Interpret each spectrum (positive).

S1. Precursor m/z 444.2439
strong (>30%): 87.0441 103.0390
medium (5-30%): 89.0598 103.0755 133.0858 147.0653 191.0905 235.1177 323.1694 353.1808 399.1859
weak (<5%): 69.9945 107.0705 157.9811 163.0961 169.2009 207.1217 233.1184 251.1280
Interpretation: C18H38NO11+; most likely C18H34O11 as [M+NH4]+. No structure assigned. Class: Carboxylic acids and derivatives. Confidence 0.95. Elutes at 143 s.
Fragment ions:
- 399.1859 C16H31O11+ (loss of C2H7N)
- 353.1808 C15H29O9+ (loss of C3H9NO2)
- 323.1694 C14H27O8+
- 235.1177 C10H19O6+
- 191.0905 C8H15O5+
- 163.0961 C7H15O4+
- 147.0653 C6H11O4+
- 133.0858 C6H13O3+
- 103.0755 C5H11O2+
- 103.0390 C4H7O3+
- 89.0598 C4H9O2+
- 87.0441 C4H7O2+
Structure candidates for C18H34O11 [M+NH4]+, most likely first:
- CCOC(=O)COCCOCCOCCOCCOCCOCCOCC(=O)O (in silico), p=12%
- COC(=O)COCCOCCOCCOCCOCCOCCOCC(=O)OC, p=5%
- COC(=O)CCOCCOCCOCCOCCOCCOCCOCC(=O)O, p=5%
- something else, p=78%

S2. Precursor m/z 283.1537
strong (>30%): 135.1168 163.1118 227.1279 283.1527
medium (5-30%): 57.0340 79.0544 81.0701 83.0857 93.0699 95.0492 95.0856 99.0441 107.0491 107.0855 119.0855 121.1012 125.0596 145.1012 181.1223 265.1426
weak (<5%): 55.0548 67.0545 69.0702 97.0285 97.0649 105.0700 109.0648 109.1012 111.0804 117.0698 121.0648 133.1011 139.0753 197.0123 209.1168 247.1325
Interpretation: Composition C15H23O5+; not identified further. Confidence 1.00. Elutes at 195 s.
Fragment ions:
- 283.1527 C15H23O5+ precursor
- 265.1426 C15H21O4+ (loss of H2O)
- 227.1279 C12H19O4+ (loss of C3H4O)
- 209.1168 C12H17O3+ (loss of C3H6O2)
- 181.1223 C11H17O2+
- 163.1118 C11H15O+
- 145.1012 C11H13+
- 135.1168 C10H15+
- 125.0596 C7H9O2+
- 121.1012 C9H13+
- 121.0648 C8H9O+
- 119.0855 C9H11+
- 117.0698 C9H9+
- 107.0855 C8H11+
- 107.0491 C7H7O+
- 99.0441 C5H7O2+
- 95.0856 C7H11+
- 95.0492 C6H7O+
- 93.0699 C7H9+
- 83.0857 C6H11+
- 81.0701 C6H9+
- 79.0544 C6H7+
- 67.0545 C5H7+
- 57.0340 C3H5O+

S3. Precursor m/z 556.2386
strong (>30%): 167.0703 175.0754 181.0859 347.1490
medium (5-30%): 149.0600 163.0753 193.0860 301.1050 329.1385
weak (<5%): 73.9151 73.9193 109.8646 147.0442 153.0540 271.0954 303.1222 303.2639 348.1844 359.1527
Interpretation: C26H38NO12+; most likely C26H34O12 as [M+NH4]+. No structure assigned. Class: 2-arylbenzofuran flavonoids. Confidence 0.96. Elutes at 144 s.
Fragment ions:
- 347.1490 C19H23O6+
- 329.1385 C19H21O5+
- 303.1222 C17H19O5+
- 193.0860 C11H13O3+
- 181.0859 C10H13O3+
- 175.0754 C11H11O2+
- 167.0703 C9H11O3+
- 163.0753 C10H11O2+
- 149.0600 C9H9O2+
- 147.0442 C9H7O2+

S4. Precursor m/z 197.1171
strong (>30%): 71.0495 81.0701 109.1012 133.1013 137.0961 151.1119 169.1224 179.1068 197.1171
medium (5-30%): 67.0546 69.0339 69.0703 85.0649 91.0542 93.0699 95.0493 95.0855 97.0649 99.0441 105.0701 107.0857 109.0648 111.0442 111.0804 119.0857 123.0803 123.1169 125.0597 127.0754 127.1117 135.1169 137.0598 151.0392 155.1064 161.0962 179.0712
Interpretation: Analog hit: 5-(6-Methyl-6-hydroxyheptyl)furan-2(5H)-one | CC(C)(O)CCCCCC1C=CC(=O)O1 | [M+H-H2O]+ | delta +1.9793 | +O -CH2. That gives C11H17O3+. The scaffold is a hypothesis. Elutes at 152 s.
Fragment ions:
- 197.1171 C11H17O3+ precursor
- 179.1068 C11H15O2+ (loss of H2O)
- 161.0962 C11H13O+ (loss of 2 H2O)
- 151.1119 C10H15O+ (loss of CH2O2)
- 137.0961 C9H13O+ (loss of C2H4O2)
- 137.0598 C8H9O2+ (loss of C3H8O)
- 135.1169 C10H15+ (loss of CH2O3)
- 133.1013 C10H13+ (loss of CH2O2 + H2O)
- 125.0597 C7H9O2+ (loss of C4H8O)
- 123.1169 C9H15+ (loss of C2H2O3)
- 123.0803 C8H11O+ (loss of C3H6O2)
- 119.0857 C9H11+ (loss of C2H6O3)
- 111.0804 C7H11O+ (loss of C4H6O2)
- 111.0442 C6H7O2+ (loss of C5H10O)
- 109.1012 C8H13+ (loss of C3H4O3)
- 109.0648 C7H9O+ (loss of C4H8O2)
- 107.0857 C8H11+ (loss of C3H6O3)
- 105.0701 C8H9+ (loss of C3H8O3)
- 99.0441 C5H7O2+ (loss of C6H10O)
- 97.0649 C6H9O+
- 95.0855 C7H11+
- 95.0493 C6H7O+
- 93.0699 C7H9+
- 85.0649 C5H9O+
- 81.0701 C6H9+
- 71.0495 C4H7O+
- 69.0703 C5H9+
- 69.0339 C4H5O+
- 67.0546 C5H7+

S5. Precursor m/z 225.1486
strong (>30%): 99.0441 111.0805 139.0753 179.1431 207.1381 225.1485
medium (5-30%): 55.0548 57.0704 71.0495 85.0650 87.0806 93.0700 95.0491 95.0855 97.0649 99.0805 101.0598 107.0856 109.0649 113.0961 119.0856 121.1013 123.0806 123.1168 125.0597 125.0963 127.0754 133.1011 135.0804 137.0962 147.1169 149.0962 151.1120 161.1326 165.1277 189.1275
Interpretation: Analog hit: 2-(6-hydroxy-6-methyloctyl)-2H-furan-5-one | CCC(C)(O)CCCCCC1C=CC(=O)O1 | [M+H-H2O]+ | delta +15.9949 | +O. Ion formula C13H21O3+. The scaffold is a hypothesis. Elutes at 187 s.
Fragment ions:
- 225.1485 C13H21O3+ precursor
- 207.1381 C13H19O2+ (loss of H2O)
- 189.1275 C13H17O+ (loss of 2 H2O)
- 179.1431 C12H19O+ (loss of CH2O2)
- 165.1277 C11H17O+ (loss of C2H4O2)
- 151.1120 C10H15O+ (loss of C3H6O2)
- 149.0962 C10H13O+ (loss of C3H8O2)
- 147.1169 C11H15+ (loss of C2H6O3)
- 139.0753 C8H11O2+ (loss of C5H10O)
- 137.0962 C9H13O+ (loss of C4H8O2)
- 135.0804 C9H11O+ (loss of C4H10O2)
- 133.1011 C10H13+ (loss of C3H8O3)
- 127.0754 C7H11O2+ (loss of C6H10O)
- 125.0963 C8H13O+
- 125.0597 C7H9O2+
- 123.1168 C9H15+
- 123.0806 C8H11O+
- 121.1013 C9H13+
- 119.0856 C9H11+
- 113.0961 C7H13O+
- 111.0805 C7H11O+
- 109.0649 C7H9O+
- 107.0856 C8H11+
- 99.0805 C6H11O+
- 99.0441 C5H7O2+
- 97.0649 C6H9O+
- 95.0855 C7H11+
- 95.0491 C6H7O+
- 93.0700 C7H9+
- 87.0806 C5H11O+
- 85.0650 C5H9O+
- 71.0495 C4H7O+
- 57.0704 C4H9+
- 55.0548 C4H7+

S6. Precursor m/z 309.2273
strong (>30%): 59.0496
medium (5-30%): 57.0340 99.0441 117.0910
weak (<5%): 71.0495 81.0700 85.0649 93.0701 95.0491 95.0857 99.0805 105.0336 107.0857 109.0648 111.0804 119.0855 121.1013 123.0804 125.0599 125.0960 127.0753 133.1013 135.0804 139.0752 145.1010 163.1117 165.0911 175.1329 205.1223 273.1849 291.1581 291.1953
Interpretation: C15H33O6+; most likely C15H32O6 as [M+H]+. No structure assigned. Confidence 0.99. Elutes at 186 s.
Fragment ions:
- 125.0960 C8H13O+
- 123.0804 C8H11O+
- 117.0910 C6H13O2+
- 99.0805 C6H11O+
- 99.0441 C5H7O2+
- 59.0496 C3H7O+
- 57.0340 C3H5O+
Structure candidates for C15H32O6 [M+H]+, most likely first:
- PPG (5), CC(O)COC(C)COC(C)COC(C)COC(C)CO, p=12%
- something else, p=88%

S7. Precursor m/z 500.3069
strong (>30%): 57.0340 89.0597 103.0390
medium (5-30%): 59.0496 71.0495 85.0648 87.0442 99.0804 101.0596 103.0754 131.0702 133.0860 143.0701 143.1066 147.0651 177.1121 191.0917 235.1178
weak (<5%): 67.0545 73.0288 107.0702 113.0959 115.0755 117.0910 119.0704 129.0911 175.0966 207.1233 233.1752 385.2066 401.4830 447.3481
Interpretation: C22H46NO11+; most likely C22H42O11 as [M+NH4]+. No structure assigned. Class: Carboxylic acids and derivatives. Confidence 0.93. Elutes at 202 s.
Fragment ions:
- 385.2066 C16H33O10+
- 235.1178 C10H19O6+
- 191.0917 C8H15O5+
- 177.1121 C8H17O4+
- 147.0651 C6H11O4+
- 143.1066 C8H15O2+
- 143.0701 C7H11O3+
- 133.0860 C6H13O3+
- 131.0702 C6H11O3+
- 117.0910 C6H13O2+
- 113.0959 C7H13O+
- 103.0754 C5H11O2+
- 103.0390 C4H7O3+
- 101.0596 C5H9O2+
- 99.0804 C6H11O+
- 89.0597 C4H9O2+
- 87.0442 C4H7O2+
- 85.0648 C5H9O+
- 71.0495 C4H7O+
- 59.0496 C3H7O+
- 57.0340 C3H5O+

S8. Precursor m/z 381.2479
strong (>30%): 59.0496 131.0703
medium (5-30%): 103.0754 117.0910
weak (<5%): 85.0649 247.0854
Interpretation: C18H37O8+; most likely C18H36O8 as [M+H]+. No structure assigned. Confidence 0.96. Elutes at 208 s.
Fragment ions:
- 131.0703 C6H11O3+
- 117.0910 C6H13O2+
- 103.0754 C5H11O2+
- 59.0496 C3H7O+
Structure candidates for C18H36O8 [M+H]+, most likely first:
- CC(O)COC(C)COC(C)COC(C)COC(C)COC(C)C(=O)O (in silico), p=18%
- CC(O)COC(C)COC(C)COC(C)C(=O)OC(C)COC(C)CO, p=5%
- CC(O)COC(C)COC(C)COC(C)COC(C)COCCC(=O)O, p=3%
- something else, p=74%

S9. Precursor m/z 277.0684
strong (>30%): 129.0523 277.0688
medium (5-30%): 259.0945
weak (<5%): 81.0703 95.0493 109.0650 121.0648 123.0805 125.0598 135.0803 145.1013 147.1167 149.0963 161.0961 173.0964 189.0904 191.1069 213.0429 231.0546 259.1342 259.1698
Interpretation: C12H14NaO6+; most likely C12H14O6 as [M+Na]+. No structure assigned. Class: Benzene and substituted derivatives. Confidence 0.97. Elutes at 150 s.
Fragment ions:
- 277.0688 C12H14NaO6+ precursor
- 129.0523 C4H10NaO3+

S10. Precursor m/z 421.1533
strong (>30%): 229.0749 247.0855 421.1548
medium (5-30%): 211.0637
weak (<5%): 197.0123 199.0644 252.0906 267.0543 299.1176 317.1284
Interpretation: No confident match or formula. Elutes at 187 s.

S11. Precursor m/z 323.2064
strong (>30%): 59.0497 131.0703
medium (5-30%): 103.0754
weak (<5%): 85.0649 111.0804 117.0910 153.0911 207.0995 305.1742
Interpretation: C15H31O7+; most likely C15H30O7 as [M+H]+. No structure assigned. Class: Organooxygen compounds. Confidence 0.97. Elutes at 187 s.
Fragment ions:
- 131.0703 C6H11O3+
- 117.0910 C6H13O2+
- 103.0754 C5H11O2+
- 59.0497 C3H7O+
Structure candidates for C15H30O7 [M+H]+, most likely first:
- CC(O)COC(C)COC(C)COC(C)COC(C)C(=O)O (in silico), p=16%
- CC(O)COC(C)COC(C)COC(C)COCCC(=O)O, p=3%
- something else, p=81%

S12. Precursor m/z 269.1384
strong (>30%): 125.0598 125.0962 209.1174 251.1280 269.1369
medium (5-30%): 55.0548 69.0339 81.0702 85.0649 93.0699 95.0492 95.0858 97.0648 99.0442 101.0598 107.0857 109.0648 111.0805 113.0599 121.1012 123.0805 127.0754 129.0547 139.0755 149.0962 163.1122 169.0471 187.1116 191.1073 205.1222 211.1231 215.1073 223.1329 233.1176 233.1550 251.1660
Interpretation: Composition C14H21O5+; not identified further. Confidence 0.93. Elutes at 173 s.
Fragment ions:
- 269.1369 C14H21O5+ precursor
- 251.1280 C14H19O4+ (loss of H2O)
- 233.1176 C14H17O3+ (loss of 2 H2O)
- 223.1329 C13H19O3+ (loss of CH2O2)
- 215.1073 C14H15O2+ (loss of 3 H2O)
- 209.1174 C12H17O3+ (loss of C2H4O2)
- 205.1222 C13H17O2+ (loss of CH2O2 + H2O)
- 191.1073 C12H15O2+ (loss of C2H6O3)
- 187.1116 C13H15O+ (loss of CH6O4)
- 163.1122 C11H15O+
- 149.0962 C10H13O+
- 139.0755 C8H11O2+
- 129.0547 C6H9O3+
- 127.0754 C7H11O2+
- 125.0962 C8H13O+
- 125.0598 C7H9O2+
- 123.0805 C8H11O+
- 121.1012 C9H13+
- 113.0599 C6H9O2+
- 111.0805 C7H11O+
- 109.0648 C7H9O+
- 107.0857 C8H11+
- 101.0598 C5H9O2+
- 99.0442 C5H7O2+
- 97.0648 C6H9O+
- 95.0858 C7H11+
- 95.0492 C6H7O+
- 93.0699 C7H9+
- 85.0649 C5H9O+
- 81.0702 C6H9+
- 69.0339 C4H5O+
- 55.0548 C4H7+

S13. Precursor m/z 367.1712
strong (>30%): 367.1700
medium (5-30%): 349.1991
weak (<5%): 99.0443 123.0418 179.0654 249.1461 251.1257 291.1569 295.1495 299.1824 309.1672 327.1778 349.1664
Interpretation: Not annotated. Elutes at 186 s.

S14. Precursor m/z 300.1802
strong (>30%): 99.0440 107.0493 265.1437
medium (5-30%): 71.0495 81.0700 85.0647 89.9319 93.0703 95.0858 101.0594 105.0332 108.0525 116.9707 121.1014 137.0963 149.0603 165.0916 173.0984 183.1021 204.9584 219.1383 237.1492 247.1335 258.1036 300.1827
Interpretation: C15H26NO5+; most likely C15H22O5 as [M+NH4]+. No structure assigned. Confidence 0.92. Elutes at 195 s.
Fragment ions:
- 300.1827 C15H26NO5+ precursor
- 265.1437 C15H21O4+ (loss of H2O + NH3)
- 247.1335 C15H19O3+ (loss of 2 H2O + NH3)
- 237.1492 C14H21O3+ (loss of CH5NO2)
- 219.1383 C14H19O2+ (loss of CH7NO3)
- 183.1021 C10H15O3+
- 165.0916 C10H13O2+
- 149.0603 C9H9O2+
- 137.0963 C9H13O+
- 121.1014 C9H13+
- 107.0493 C7H7O+
- 105.0332 C7H5O+
- 101.0594 C5H9O2+
- 99.0440 C5H7O2+
- 95.0858 C7H11+
- 93.0703 C7H9+
- 85.0647 C5H9O+
- 81.0700 C6H9+
- 71.0495 C4H7O+

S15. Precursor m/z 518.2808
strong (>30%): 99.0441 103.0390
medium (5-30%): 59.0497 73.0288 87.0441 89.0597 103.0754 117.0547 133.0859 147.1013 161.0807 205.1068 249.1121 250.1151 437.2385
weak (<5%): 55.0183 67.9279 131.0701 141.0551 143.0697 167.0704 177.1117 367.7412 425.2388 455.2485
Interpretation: C21H44NO13+; most likely C21H40O13 as [M+NH4]+. No structure assigned. Class: Carboxylic acids and derivatives. Confidence 0.94. Elutes at 163 s.
Fragment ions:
- 437.2385 C20H37O10+ (loss of CH7NO3)
- 249.1121 C14H17O4+
- 205.1068 C9H17O5+
- 161.0807 C7H13O4+
- 147.1013 C7H15O3+
- 133.0859 C6H13O3+
- 117.0547 C5H9O3+
- 103.0754 C5H11O2+
- 103.0390 C4H7O3+
- 99.0441 C5H7O2+
- 89.0597 C4H9O2+
- 87.0441 C4H7O2+
- 73.0288 C3H5O2+
- 59.0497 C3H7O+

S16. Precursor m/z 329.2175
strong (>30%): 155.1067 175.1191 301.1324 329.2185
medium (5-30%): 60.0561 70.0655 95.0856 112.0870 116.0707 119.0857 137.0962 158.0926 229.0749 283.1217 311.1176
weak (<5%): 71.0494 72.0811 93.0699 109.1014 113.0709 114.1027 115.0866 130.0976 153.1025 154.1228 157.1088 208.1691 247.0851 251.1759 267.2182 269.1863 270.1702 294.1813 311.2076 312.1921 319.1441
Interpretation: C15H29N4O4+; most likely C15H28N4O4 as [M+H]+. No structure assigned. Class: Carboxylic acids and derivatives. Confidence 0.99. Elutes at 163 s.
Fragment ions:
- 329.2185 C15H29N4O4+ precursor
- 312.1921 C15H26N3O4+ (loss of NH3)
- 311.2076 C15H27N4O3+ (loss of H2O)
- 294.1813 C15H24N3O3+ (loss of H2O + NH3)
- 270.1702 C14H24NO4+ (loss of CH5N3)
- 269.1863 C14H25N2O3+ (loss of CH4N2O)
- 267.2182 C14H27N4O+ (loss of CH2O3)
- 251.1759 C14H23N2O2+ (loss of CH6N2O2)
- 208.1691 C13H22NO+
- 175.1191 C6H15N4O2+
- 158.0926 C6H12N3O2+
- 155.1067 C9H15O2+
- 154.1228 C9H16NO+
- 153.1025 C8H13N2O+
- 137.0962 C9H13O+
- 130.0976 C5H12N3O+
- 119.0857 C9H11+
- 116.0707 C5H10NO2+
- 115.0866 C5H11N2O+
- 114.1027 C5H12N3+
- 113.0709 C5H9N2O+
- 112.0870 C5H10N3+
- 109.1014 C8H13+
- 95.0856 C7H11+
- 93.0699 C7H9+
- 72.0811 C4H10N+
- 71.0494 C4H7O+
- 70.0655 C4H8N+

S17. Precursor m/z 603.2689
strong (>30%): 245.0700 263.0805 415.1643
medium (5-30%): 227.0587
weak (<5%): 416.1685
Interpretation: No annotation. Elutes at 177 s.

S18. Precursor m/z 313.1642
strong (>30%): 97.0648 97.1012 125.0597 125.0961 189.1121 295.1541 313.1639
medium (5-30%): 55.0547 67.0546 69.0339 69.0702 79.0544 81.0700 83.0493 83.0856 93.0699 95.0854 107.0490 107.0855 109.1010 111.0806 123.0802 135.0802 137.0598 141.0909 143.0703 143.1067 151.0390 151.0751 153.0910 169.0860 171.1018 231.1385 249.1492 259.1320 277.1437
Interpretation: Composition C16H25O6+; not identified further. Confidence 0.98. Elutes at 204 s.
Fragment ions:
- 313.1639 C16H25O6+ precursor
- 295.1541 C16H23O5+ (loss of H2O)
- 277.1437 C16H21O4+ (loss of 2 H2O)
- 249.1492 C15H21O3+ (loss of CH2O2 + H2O)
- 231.1385 C15H19O2+ (loss of CH6O4)
- 189.1121 C9H17O4+
- 171.1018 C9H15O3+
- 169.0860 C9H13O3+
- 153.0910 C9H13O2+
- 151.0751 C9H11O2+
- 151.0390 C8H7O3+
- 143.1067 C8H15O2+
- 143.0703 C7H11O3+
- 141.0909 C8H13O2+
- 137.0598 C8H9O2+
- 135.0802 C9H11O+
- 125.0961 C8H13O+
- 125.0597 C7H9O2+
- 123.0802 C8H11O+
- 111.0806 C7H11O+
- 109.1010 C8H13+
- 107.0855 C8H11+
- 107.0490 C7H7O+
- 97.1012 C7H13+
- 97.0648 C6H9O+
- 95.0854 C7H11+
- 93.0699 C7H9+
- 83.0856 C6H11+
- 83.0493 C5H7O+
- 81.0700 C6H9+
- 79.0544 C6H7+
- 69.0702 C5H9+
- 69.0339 C4H5O+
- 67.0546 C5H7+
- 55.0547 C4H7+

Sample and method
MS platform: Q Exactive
Run details: run type: blank
Title: Bacteriophage
Keywords: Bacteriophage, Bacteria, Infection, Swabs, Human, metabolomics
